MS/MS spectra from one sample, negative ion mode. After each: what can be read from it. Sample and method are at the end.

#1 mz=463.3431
1. 70.0405,3
2. 121.0296,3 [C7H5O2-]
3. 122.0375,4
4. 135.0453,3 [C8H7O2-]
5. 136.0531,19 [C8H8O2-•]
6. 145.0296,3 [C9H5O2-]
7. 151.0765,48 [C9H11O2-]
8. 152.0799,2
9. 164.0479,5
10. 179.0714,20 [C10H11O3-]
11. 255.0666,18
12. 256.0732,6
13. 269.0825,2
14. 463.3432,100 [C28H47O5- precursor]
Identity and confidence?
Likely formula C28H48O5 ([M-H]-, ion C28H47O5-). CE 27.5.

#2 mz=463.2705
1. 59.0139,2
2. 117.0348,19 [C8H5O-]
3. 119.0503,9 [C8H7O-]
4. 121.0296,3
5. 145.0296,100 [C9H5O2-]
6. 146.0330,5
7. 163.0401,5 [C9H7O3-]
8. 243.1965,8 [C14H27O3-]
9. 303.2333,5 [C20H31O2- (C6H8O5 lost)]
10. 371.2227,27
11. 372.2261,4
12. 389.2334,19
13. 390.2370,2
14. 463.2703,36 [C26H39O7- precursor]
Which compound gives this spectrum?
Composition C26H39O7-; not identified further. Class: Cinnamic acids and derivatives. CE 27.5.

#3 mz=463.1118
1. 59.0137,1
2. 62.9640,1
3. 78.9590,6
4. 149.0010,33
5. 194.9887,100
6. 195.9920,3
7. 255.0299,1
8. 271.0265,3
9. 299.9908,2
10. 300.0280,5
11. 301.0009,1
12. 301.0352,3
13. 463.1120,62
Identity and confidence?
Not annotated. CE 27.5.

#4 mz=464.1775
1. 59.0138,45 [C2H3O2-]
2. 61.9883,100
3. 71.0138,7 [C3H3O2-]
4. 73.0294,3
5. 75.0087,7 [C2H3O3-]
6. 85.0295,2
7. 89.0244,2
8. 101.0244,5 [C4H5O3-]
9. 113.0246,3
10. 148.0536,2
11. 279.0302,2
12. 301.0323,3
13. 405.1893,2
14. 464.1811,2 [C19H30NO12- precursor]
Which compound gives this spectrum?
Level 4: C19H30NO12-. CE 27.5.

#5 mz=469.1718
1. 59.0138,12 [C2H3O2-]
2. 71.0139,4
3. 73.0295,2
4. 75.0088,1
5. 85.0296,2
6. 89.0246,1
7. 101.0245,3
8. 113.0246,2
9. 119.0503,100 [C8H7O-]
10. 120.0537,5
11. 143.0351,1
12. 281.1036,2
13. 427.1606,13
14. 428.1636,2
Identity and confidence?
Likely formula C22H30O11 ([M-H]-, ion C22H29O11-). Class: Organooxygen compounds. CE 27.5.

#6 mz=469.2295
1. 59.0138,78 [C2H3O2-]
2. 71.0138,42 [C3H3O2-]
3. 73.0295,24 [C3H5O2-]
4. 75.0089,9 [C2H3O3-]
5. 83.0140,14 [C4H3O2-]
6. 85.0296,18 [C4H5O2-]
7. 89.0246,9 [C3H5O3-]
8. 101.0245,50 [C4H5O3-]
9. 113.0245,19 [C5H5O3-]
10. 161.0452,12 [C6H9O5-]
11. 247.1338,12 [C15H19O3-]
12. 263.1501,77 [C12H23O6-]
13. 409.2081,100 [C18H33O10- (C2H4O2 lost)]
14. 410.2107,14
Identity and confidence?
Likely formula C18H34O10 ([M+CH3COO]-, ion C20H37O12-). Class: Fatty Acyls. CE 27.5.
Candidates for C18H34O10 [M+CH3COO]-, with the chance of each: CCCCCCOC1OC(COC2OC(C)C(O)C(O)C2O)C(O)C(O)C1O (in silico) (0.07); CC(C)CCCOC1OC(COC2OC(C)C(O)C(O)C2O)C(O)C(O)C1O (in silico) (0.04); something else (0.89)

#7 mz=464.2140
1. 59.0139,53 [C2H3O2-]
2. 61.9883,100
3. 71.0139,9 [C3H3O2-]
4. 73.0293,4 [C3H5O2-]
5. 75.0088,9 [C2H3O3-]
6. 85.0294,5 [C4H5O2-]
7. 101.0245,7 [C4H5O3-]
8. 113.0247,4 [C5H5O3-]
9. 135.0451,4
10. 148.0537,2
11. 301.0327,3
12. 365.1155,3
13. 401.2176,6
14. 423.2244,7
Annotation?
Precursor ion composition C20H34NO11-; no structure assigned. CE 27.5.

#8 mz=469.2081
1. 59.0139,100 [C2H3O2-]
2. 71.0137,3
3. 73.0297,2
4. 75.0088,2
5. 83.0141,2
6. 101.0248,2
7. 111.0090,4 [C5H3O3-]
8. 125.0249,2
9. 142.9988,3
10. 209.1549,2
11. 251.1659,2
12. 263.1647,4
13. 295.1553,5 [C16H23O5- (C7H10O5 lost)]
14. 307.1554,4
What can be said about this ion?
Likely formula C23H34O10 ([M-H]-, ion C23H33O10-). CE 27.5.

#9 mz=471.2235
1. 59.0138,100 [C2H3O2-]
2. 71.0138,5 [C3H3O2-]
3. 73.0295,2
4. 75.0087,2
5. 83.0139,1
6. 85.0296,2
7. 101.0245,3
8. 113.0245,2
9. 161.0247,2
10. 267.1605,1
11. 267.1972,2
12. 285.2081,2
13. 411.2397,2
14. 429.2489,7
Identity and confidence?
Level 4: C23H36O10 | [M-H]-. CE 27.5.

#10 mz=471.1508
1. 59.0139,6 [C2H3O2-]
2. 71.0139,2
3. 101.0245,2
4. 117.0347,22 [C8H5O-]
5. 119.0503,4 [C8H7O-]
6. 136.0405,2
7. 145.0296,100 [C9H5O2-]
8. 146.0336,5
9. 161.0611,2
10. 163.0403,4 [C9H7O3-]
11. 177.0308,3
12. 205.0506,3
13. 265.0725,2
14. 351.1086,7 [C17H19O8- (C4H8O4 lost)]
Annotation?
Likely formula C21H28O12 ([M-H]-, ion C21H27O12-). Class: Cinnamic acids and derivatives. CE 27.5.

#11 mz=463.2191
1. 59.0139,100 [C2H3O2-]
2. 71.0139,29 [C3H3O2-]
3. 73.0295,10 [C3H5O2-]
4. 85.0296,18 [C4H5O2-]
5. 89.0245,6 [C3H5O3-]
6. 99.0088,6 [C4H3O3-]
7. 101.0246,17 [C4H5O3-]
8. 113.0247,16 [C5H5O3-]
9. 120.0820,7
10. 161.0456,9 [C6H9O5-]
11. 289.1657,17 [C14H25O6- (C7H10O5 lost)]
12. 300.0278,9
13. 301.1562,16
14. 421.2040,12
Which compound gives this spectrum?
Likely formula C21H36O11 ([M-H]-, ion C21H35O11-). Class: Fatty Acyls. CE 27.5.

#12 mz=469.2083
1. 59.0138,77 [C2H3O2-]
2. 71.0139,35 [C3H3O2-]
3. 73.0295,17 [C3H5O2-]
4. 75.0089,5 [C2H3O3-]
5. 83.0140,6 [C4H3O2-]
6. 85.0296,15 [C4H5O2-]
7. 89.0245,11 [C3H5O3-]
8. 101.0245,27 [C4H5O3-]
9. 112.0168,6
10. 113.0245,13 [C5H5O3-]
11. 161.0462,8 [C6H9O5-]
12. 409.1868,10
13. 427.1980,14 [C21H31O9- (C2H2O lost)]
14. 469.2078,100 [C23H33O10- precursor]
Which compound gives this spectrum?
Composition C23H33O10-; not identified further. Class: Prenol lipids. CE 27.5.

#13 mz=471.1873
1. 59.0138,100 [C2H3O2-]
2. 71.0139,31 [C3H3O2-]
3. 73.0296,51 [C3H5O2-]
4. 83.0503,21 [C5H7O-]
5. 85.0297,10 [C4H5O2-]
6. 89.0244,12 [C3H5O3-]
7. 101.0246,45 [C4H5O3-]
8. 113.0245,19 [C5H5O3-]
9. 119.0353,10 [C4H7O4-]
10. 121.0296,58 [C7H5O2-]
11. 135.0452,15 [C8H7O2-]
12. 147.0454,9 [C9H7O2-]
13. 149.0457,8 [C5H9O5-]
14. 161.0450,13
What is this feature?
Likely formula C22H32O11 ([M-H]-, ion C22H31O11-). CE 27.5.

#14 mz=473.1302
1. 109.0296,24 [C6H5O2-]
2. 135.0453,100 [C8H7O2-]
3. 149.0609,33 [C9H9O2-]
4. 161.0609,9 [C10H9O2-]
5. 177.0557,9 [C10H9O3-]
6. 189.0559,17 [C11H9O3-]
7. 207.0664,14 [C11H11O4-]
8. 221.0454,19 [C11H9O5-]
9. 231.0663,14 [C13H11O4-]
10. 235.0612,17 [C12H11O5-]
11. 239.0562,12 [C11H11O6-]
12. 249.0771,9 [C13H13O5-]
13. 401.1082,9
14. 473.1305,8 [C20H25O13- precursor]
What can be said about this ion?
Likely formula C20H26O13 ([M-H]-, ion C20H25O13-). CE 27.5.

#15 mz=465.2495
1. 133.0296,25 [C8H5O2-]
2. 134.0377,6
3. 135.0453,14 [C8H7O2-]
4. 137.0245,4
5. 161.0244,100 [C9H5O3-]
6. 162.0278,5
7. 179.0350,5 [C9H7O4-]
8. 229.1808,9 [C13H25O3-]
9. 305.2122,6 [C19H29O3- (C6H8O5 lost)]
10. 373.2019,46
11. 374.2048,6
12. 391.2126,16
13. 392.2161,2
14. 465.2491,68 [C25H37O8- precursor]
What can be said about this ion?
Composition C25H37O8-; not identified further. CE 27.5.

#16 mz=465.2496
1. 105.0348,10 [C7H5O-]
2. 132.0217,6
3. 133.0296,47 [C8H5O2-]
4. 134.0380,7 [C8H6O2-•]
5. 148.0532,5
6. 160.0167,26
7. 161.0247,23 [C9H5O3-]
8. 175.0402,63 [C10H7O3-]
9. 215.1653,9 [C12H23O3-]
10. 359.1868,16 [C21H27O5- (C4H10O3 lost)]
11. 373.2020,20
12. 391.2129,48 [C22H31O6- (C3H6O2 lost)]
13. 392.2153,5
14. 465.2494,100 [C25H37O8- precursor]
Best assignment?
Composition C25H37O8-; not identified further. Class: Cinnamic acids and derivatives. CE 27.5.

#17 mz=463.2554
1. 59.0139,31 [C2H3O2-]
2. 71.0139,16 [C3H3O2-]
3. 75.0088,5 [C2H3O3-]
4. 85.0295,5 [C4H5O2-]
5. 96.9602,9
6. 101.0245,7 [C4H5O3-]
7. 259.1915,28 [C14H27O4-]
8. 271.0247,6
9. 300.0276,9
10. 301.0342,5
11. 403.2339,17 [C20H35O8- (C2H4O2 lost)]
12. 421.2448,40 [C20H37O9- (C2H2O lost)]
13. 422.2487,5
14. 463.2554,100 [C22H39O10- precursor]
What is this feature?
Composition C22H39O10-; not identified further. CE 27.5.

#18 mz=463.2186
1. 59.0138,100 [C2H3O2-]
2. 71.0138,26 [C3H3O2-]
3. 73.0295,9 [C3H5O2-]
4. 83.0139,5 [C4H3O2-]
5. 85.0295,9 [C4H5O2-]
6. 89.0245,21 [C3H5O3-]
7. 101.0245,18 [C4H5O3-]
8. 113.0245,12 [C5H5O3-]
9. 119.0351,8 [C4H7O4-]
10. 131.0351,6 [C5H7O4-]
11. 149.0456,6 [C5H9O5-]
12. 179.0562,5 [C6H11O6-]
13. 191.0561,5 [C7H11O6-]
14. 421.2060,9
Which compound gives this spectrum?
Likely formula C21H36O11 ([M-H]-, ion C21H35O11-). Class: Fatty Acyls. CE 27.5.

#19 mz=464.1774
1. 59.0138,27 [C2H3O2-]
2. 61.9884,100
3. 71.0138,5 [C3H3O2-]
4. 73.0296,3
5. 75.0088,3
6. 83.0140,2
7. 89.0247,3
8. 101.0245,4
9. 113.0248,2
10. 148.0409,3
11. 161.0460,1
12. 283.1922,2
13. 284.1964,2
14. 416.1648,2
Annotation?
Level 4: C19H30NO12-. CE 27.5.

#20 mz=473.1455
1. 59.0138,100 [C2H3O2-]
2. 61.9883,9
3. 71.0139,29 [C3H3O2-]
4. 73.0295,10 [C3H5O2-]
5. 85.0297,9 [C4H5O2-]
6. 101.0245,12 [C4H5O3-]
7. 111.0454,8 [C6H7O2-]
8. 121.0297,12 [C7H5O2-]
9. 139.0397,8 [C7H7O3-]
10. 256.1105,10 [C16H16O3-•]
11. 285.1488,8
12. 313.1449,18 [C19H21O4- (C5H4O6 lost)]
13. 341.1390,10
14. 385.1668,7 [C22H25O6- (C2O4 lost)]
Identity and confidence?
Likely formula C24H26O10 ([M-H]-, ion C24H25O10-). CE 27.5.

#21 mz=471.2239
1. 59.0138,100 [C2H3O2-]
2. 71.0139,7 [C3H3O2-]
3. 73.0296,7 [C3H5O2-]
4. 83.0140,2
5. 85.0296,2
6. 89.0247,2
7. 101.0245,6 [C4H5O3-]
8. 113.0248,2
9. 207.1757,2
10. 249.1504,3
11. 251.1651,3
12. 411.2028,2
13. 429.2141,2
14. 471.2237,29 [C23H35O10- precursor]
What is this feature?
Formula C23H36O10 ([M-H]-), rings plus double bonds: 6. No structure assigned. CE 27.5.

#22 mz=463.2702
1. 59.0137,1
2. 117.0347,19 [C8H5O-]
3. 119.0503,10 [C8H7O-]
4. 121.0293,2
5. 145.0296,100 [C9H5O2-]
6. 146.0330,4
7. 163.0400,5 [C9H7O3-]
8. 243.1966,8 [C14H27O3-]
9. 303.2330,5 [C20H31O2- (C6H8O5 lost)]
10. 371.2227,24
11. 372.2262,3
12. 389.2333,20
13. 390.2361,2
14. 463.2701,38 [C26H39O7- precursor]
Which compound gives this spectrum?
Composition C26H39O7-; not identified further. Class: Cinnamic acids and derivatives. CE 27.5.

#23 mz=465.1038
1. 59.0138,23 [C2H3O2-]
2. 71.0139,7 [C3H3O2-]
3. 75.0088,15 [C2H3O3-]
4. 101.0245,4
5. 109.0295,43 [C6H5O2-]
6. 113.0246,4
7. 123.0453,100 [C7H7O2-]
8. 153.0194,69 [C7H5O4-]
9. 279.0289,6
10. 297.0615,55 [C13H13O8- (C8H8O4 lost)]
11. 405.2126,5
12. 421.1141,55 [C20H21O10- (CO2 lost)]
13. 422.1172,7
14. 465.1037,13 [C21H21O12- precursor]
Best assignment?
Likely formula C21H22O12 ([M-H]-, ion C21H21O12-). CE 27.5.

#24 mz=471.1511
1. 59.0139,5 [C2H3O2-]
2. 71.0139,2
3. 73.0295,1
4. 87.0089,1
5. 101.0244,2
6. 117.0348,22 [C8H5O-]
7. 119.0503,5 [C8H7O-]
8. 145.0296,100 [C9H5O2-]
9. 146.0331,5
10. 163.0403,5 [C9H7O3-]
11. 205.0505,2
12. 265.0717,2
13. 351.1087,7 [C17H19O8- (C4H8O4 lost)]
14. 471.1513,2 [C21H27O12- precursor]
Identity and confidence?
Likely formula C21H28O12 ([M-H]-, ion C21H27O12-). Class: Cinnamic acids and derivatives. CE 27.5.

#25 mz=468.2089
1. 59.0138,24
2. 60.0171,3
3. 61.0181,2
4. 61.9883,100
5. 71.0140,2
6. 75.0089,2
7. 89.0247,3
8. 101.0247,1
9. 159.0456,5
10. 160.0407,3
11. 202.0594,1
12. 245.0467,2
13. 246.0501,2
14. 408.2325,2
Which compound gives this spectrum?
Not annotated. CE 27.5.

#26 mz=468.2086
1. 59.0138,28 [C2H3O2-]
2. 61.9883,100
3. 71.0136,4
4. 73.0296,2
5. 75.0089,3
6. 85.0295,1
7. 96.9597,1
8. 101.0245,5 [C4H5O3-]
9. 109.0293,1
10. 113.0246,2
11. 319.2112,3
12. 331.2018,1
What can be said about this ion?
Precursor ion composition C19H34NO12-; no structure assigned. CE 27.5.

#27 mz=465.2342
1. 59.0138,100 [C2H3O2-]
2. 60.0172,1
3. 71.0138,7 [C3H3O2-]
4. 85.0298,1
5. 89.0245,9 [C3H5O3-]
6. 101.0245,5 [C4H5O3-]
7. 113.0247,3
8. 119.0350,4
9. 161.0457,3
10. 179.0566,4
11. 405.2127,14
12. 406.2191,1
13. 465.2382,2 [C21H37O11- precursor]
What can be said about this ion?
Composition C21H37O11-; not identified further. CE 27.5.

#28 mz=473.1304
1. 109.0296,43 [C6H5O2-]
2. 111.0088,22 [C5H3O3-]
3. 135.0453,25 [C8H7O2-]
4. 138.0562,24
5. 149.0610,8 [C9H9O2-]
6. 162.0325,6
7. 177.0558,38 [C10H9O3-]
8. 179.0351,5 [C9H7O4-]
9. 219.0298,7 [C11H7O5-]
10. 219.0656,7
11. 221.0456,100 [C11H9O5-]
12. 311.0775,95 [C14H15O8- (C6H10O5 lost)]
13. 312.0809,9
14. 473.1307,24 [C20H25O13- precursor]
Annotation?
Likely formula C20H26O13 ([M-H]-, ion C20H25O13-). CE 27.5.

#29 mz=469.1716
1. 58.0059,5
2. 59.0138,100 [C2H3O2-]
3. 71.0138,57 [C3H3O2-]
4. 72.9932,5 [C2HO3-]
5. 75.0088,5 [C2H3O3-]
6. 85.0296,12 [C4H5O2-]
7. 89.0245,62 [C3H5O3-]
8. 101.0245,35 [C4H5O3-]
9. 113.0247,22 [C5H5O3-]
10. 119.0352,30 [C4H7O4-]
11. 133.0659,9 [C9H9O-]
12. 161.0462,4 [C6H9O5-]
13. 289.1084,60 [C16H17O5- (C6H12O6 lost)]
14. 290.1120,5
What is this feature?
Likely formula C22H30O11 ([M-H]-, ion C22H29O11-). CE 27.5.

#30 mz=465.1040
1. 59.0138,30 [C2H3O2-]
2. 71.0138,8 [C3H3O2-]
3. 75.0088,17 [C2H3O3-]
4. 89.0245,4 [C3H5O3-]
5. 101.0245,5 [C4H5O3-]
6. 109.0296,44 [C6H5O2-]
7. 123.0453,100 [C7H7O2-]
8. 153.0195,71 [C7H5O4-]
9. 279.0292,4
10. 297.0616,54 [C13H13O8- (C8H8O4 lost)]
11. 405.2136,7
12. 421.1143,52 [C20H21O10- (CO2 lost)]
13. 422.1185,5
14. 465.1036,13 [C21H21O12- precursor]
Best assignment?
Likely formula C21H22O12 ([M-H]-, ion C21H21O12-). CE 27.5.

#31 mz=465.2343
1. 59.0138,100 [C2H3O2-]
2. 60.0172,1
3. 71.0138,5 [C3H3O2-]
4. 89.0244,10 [C3H5O3-]
5. 101.0244,4 [C4H5O3-]
6. 113.0245,3
7. 119.0352,5 [C4H7O4-]
8. 143.0352,1
9. 161.0459,2
10. 179.0563,4 [C6H11O6-]
11. 405.2135,3
12. 465.2358,1 [C21H37O11- precursor]
What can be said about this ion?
Composition C21H37O11-; not identified further. CE 27.5.

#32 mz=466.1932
1. 59.0138,19 [C2H3O2-]
2. 61.9883,100
3. 71.0139,1
4. 75.0087,1
5. 101.0242,1
6. 317.1982,2
What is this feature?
Level 4: C19H32NO12-. CE 27.5.

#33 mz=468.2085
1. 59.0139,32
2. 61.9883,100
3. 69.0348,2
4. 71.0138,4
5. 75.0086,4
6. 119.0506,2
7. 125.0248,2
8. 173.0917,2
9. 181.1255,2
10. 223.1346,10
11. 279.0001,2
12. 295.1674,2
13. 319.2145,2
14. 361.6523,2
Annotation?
No confident match or formula. CE 27.5.

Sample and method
Organism listed for the study: Nephrolepis auriculata
MS platform: Q Exactive
Project: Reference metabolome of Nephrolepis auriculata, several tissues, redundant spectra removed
